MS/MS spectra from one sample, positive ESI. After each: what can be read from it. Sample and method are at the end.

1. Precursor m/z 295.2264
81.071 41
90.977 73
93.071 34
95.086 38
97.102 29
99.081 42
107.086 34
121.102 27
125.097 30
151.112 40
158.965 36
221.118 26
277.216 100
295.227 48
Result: Composition C18H31O3+; not identified further. Eluted at 542 s.
Peaks:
  295.227 C18H31O3+ (precursor)
  277.216 C18H29O2+ (loss of H2O)
  151.112 C10H15O+
  125.097 C8H13O+
  121.102 C9H13+
  107.086 C8H11+
  99.081 C6H11O+
  97.102 C7H13+
  95.086 C7H11+
  93.071 C7H9+
  81.071 C6H9+

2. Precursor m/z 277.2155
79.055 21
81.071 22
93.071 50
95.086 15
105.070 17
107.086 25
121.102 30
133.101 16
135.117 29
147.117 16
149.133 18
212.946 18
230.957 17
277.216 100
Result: Composition C18H29O2+; not identified further. Eluted at 548 s.
Peaks:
  277.216 C18H29O2+ (precursor)
  149.133 C11H17+
  147.117 C11H15+
  135.117 C10H15+
  133.101 C10H13+
  121.102 C9H13+
  107.086 C8H11+
  105.070 C8H9+
  95.086 C7H11+
  93.071 C7H9+
  81.071 C6H9+
  79.055 C6H7+

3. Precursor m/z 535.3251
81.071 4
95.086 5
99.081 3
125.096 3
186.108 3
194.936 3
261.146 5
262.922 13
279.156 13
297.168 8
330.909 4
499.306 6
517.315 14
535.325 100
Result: Composition C28H48NaO8+; not identified further. Eluted at 530 s.
Peaks:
  535.325 C28H48NaO8+ (precursor)
  517.315 C28H46NaO7+ (loss of H2O)
  297.168 C14H26NaO5+
  279.156 C14H24NaO4+
  261.146 C14H22NaO3+
  125.096 C8H13O+
  99.081 C6H11O+
  95.086 C7H11+
  81.071 C6H9+

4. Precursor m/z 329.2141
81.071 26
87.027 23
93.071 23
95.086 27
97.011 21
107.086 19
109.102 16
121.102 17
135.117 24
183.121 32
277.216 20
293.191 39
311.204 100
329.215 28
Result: Composition C18H33O3S+; not identified further. Eluted at 527 s.
Peaks:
  329.215 C18H33O3S+ (precursor)
  311.204 C18H31O2S+ (loss of H2O)
  277.216 C18H29O2+ (loss of H4OS)
  183.121 C11H19S+
  135.117 C10H15+
  121.102 C9H13+
  109.102 C8H13+
  107.086 C8H11+
  97.011 C5H5S+
  95.086 C7H11+
  93.071 C7H9+
  87.027 C4H7S+
  81.071 C6H9+

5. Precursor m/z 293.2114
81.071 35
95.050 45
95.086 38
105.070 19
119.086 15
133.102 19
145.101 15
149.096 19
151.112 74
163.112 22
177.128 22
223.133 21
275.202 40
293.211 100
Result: Composition C18H29O3+; not identified further. Eluted at 530 s.
Peaks:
  293.211 C18H29O3+ (precursor)
  275.202 C18H27O2+ (loss of H2O)
  223.133 C13H19O3+ (loss of C5H10)
  177.128 C12H17O+
  163.112 C11H15O+
  151.112 C10H15O+
  149.096 C10H13O+
  145.101 C11H13+
  133.102 C10H13+
  119.086 C9H11+
  105.070 C8H9+
  95.086 C7H11+
  95.050 C6H7O+
  81.071 C6H9+

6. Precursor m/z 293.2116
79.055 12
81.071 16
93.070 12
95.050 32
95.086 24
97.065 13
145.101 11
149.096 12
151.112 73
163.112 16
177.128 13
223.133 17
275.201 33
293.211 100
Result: Composition C18H29O3+; not identified further. Eluted at 543 s.
Peaks:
  293.211 C18H29O3+ (precursor)
  275.201 C18H27O2+ (loss of H2O)
  223.133 C13H19O3+ (loss of C5H10)
  177.128 C12H17O+
  163.112 C11H15O+
  151.112 C10H15O+
  149.096 C10H13O+
  145.101 C11H13+
  97.065 C6H9O+
  95.086 C7H11+
  95.050 C6H7O+
  93.070 C7H9+
  81.071 C6H9+
  79.055 C6H7+

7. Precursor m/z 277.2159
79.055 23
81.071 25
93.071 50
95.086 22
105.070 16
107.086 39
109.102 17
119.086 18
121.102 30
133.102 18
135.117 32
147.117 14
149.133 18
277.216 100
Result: Composition C18H29O2+; not identified further. Eluted at 554 s.
Peaks:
  277.216 C18H29O2+ (precursor)
  149.133 C11H17+
  147.117 C11H15+
  135.117 C10H15+
  133.102 C10H13+
  121.102 C9H13+
  119.086 C9H11+
  109.102 C8H13+
  107.086 C8H11+
  105.070 C8H9+
  95.086 C7H11+
  93.071 C7H9+
  81.071 C6H9+
  79.055 C6H7+

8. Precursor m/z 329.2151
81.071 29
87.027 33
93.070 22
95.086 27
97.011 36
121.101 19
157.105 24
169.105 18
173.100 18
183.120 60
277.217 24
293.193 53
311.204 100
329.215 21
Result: Composition C18H33O3S+; not identified further. Eluted at 541 s.
Peaks:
  329.215 C18H33O3S+ (precursor)
  311.204 C18H31O2S+ (loss of H2O)
  293.193 C18H29OS+ (loss of 2 H2O)
  277.217 C18H29O2+ (loss of H4OS)
  183.120 C11H19S+
  173.100 C9H17OS+
  169.105 C10H17S+
  157.105 C9H17S+
  121.101 C9H13+
  97.011 C5H5S+
  95.086 C7H11+
  93.070 C7H9+
  87.027 C4H7S+
  81.071 C6H9+

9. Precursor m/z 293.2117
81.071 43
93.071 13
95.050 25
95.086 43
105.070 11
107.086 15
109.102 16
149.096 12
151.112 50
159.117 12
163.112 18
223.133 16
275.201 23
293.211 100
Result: Composition C18H29O3+; not identified further. Eluted at 524 s.
Peaks:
  293.211 C18H29O3+ (precursor)
  275.201 C18H27O2+ (loss of H2O)
  223.133 C13H19O3+ (loss of C5H10)
  163.112 C11H15O+
  159.117 C12H15+
  151.112 C10H15O+
  149.096 C10H13O+
  109.102 C8H13+
  107.086 C8H11+
  105.070 C8H9+
  95.086 C7H11+
  95.050 C6H7O+
  93.071 C7H9+
  81.071 C6H9+

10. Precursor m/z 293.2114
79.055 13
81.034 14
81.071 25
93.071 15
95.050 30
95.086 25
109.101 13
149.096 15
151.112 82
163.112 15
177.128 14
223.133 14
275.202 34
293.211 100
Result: Composition C18H29O3+; not identified further. Eluted at 518 s.
Peaks:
  293.211 C18H29O3+ (precursor)
  275.202 C18H27O2+ (loss of H2O)
  223.133 C13H19O3+ (loss of C5H10)
  177.128 C12H17O+
  163.112 C11H15O+
  151.112 C10H15O+
  149.096 C10H13O+
  109.101 C8H13+
  95.086 C7H11+
  95.050 C6H7O+
  93.071 C7H9+
  81.071 C6H9+
  81.034 C5H5O+
  79.055 C6H7+

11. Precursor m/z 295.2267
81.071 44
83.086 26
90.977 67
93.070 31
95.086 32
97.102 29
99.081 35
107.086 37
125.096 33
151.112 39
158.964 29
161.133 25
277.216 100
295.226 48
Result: Composition C18H31O3+; not identified further. Eluted at 548 s.
Peaks:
  295.226 C18H31O3+ (precursor)
  277.216 C18H29O2+ (loss of H2O)
  161.133 C12H17+
  151.112 C10H15O+
  125.096 C8H13O+
  107.086 C8H11+
  99.081 C6H11O+
  97.102 C7H13+
  95.086 C7H11+
  93.070 C7H9+
  83.086 C6H11+
  81.071 C6H9+

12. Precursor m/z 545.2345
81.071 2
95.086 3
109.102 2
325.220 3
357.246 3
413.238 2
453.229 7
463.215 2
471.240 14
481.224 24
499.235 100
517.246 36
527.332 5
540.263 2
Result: No confident match or formula. Eluted at 535 s.

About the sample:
Organism or sample type: Mus musculus
Mass spectrometer: Q Exactive
Preparation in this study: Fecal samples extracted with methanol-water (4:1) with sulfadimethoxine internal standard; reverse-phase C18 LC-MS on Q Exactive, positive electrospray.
Sample: material: feces; method: C18 reverse phase, positive ESI, Q Exactive; extract: methanol-water (4:1); health: healthy
Title: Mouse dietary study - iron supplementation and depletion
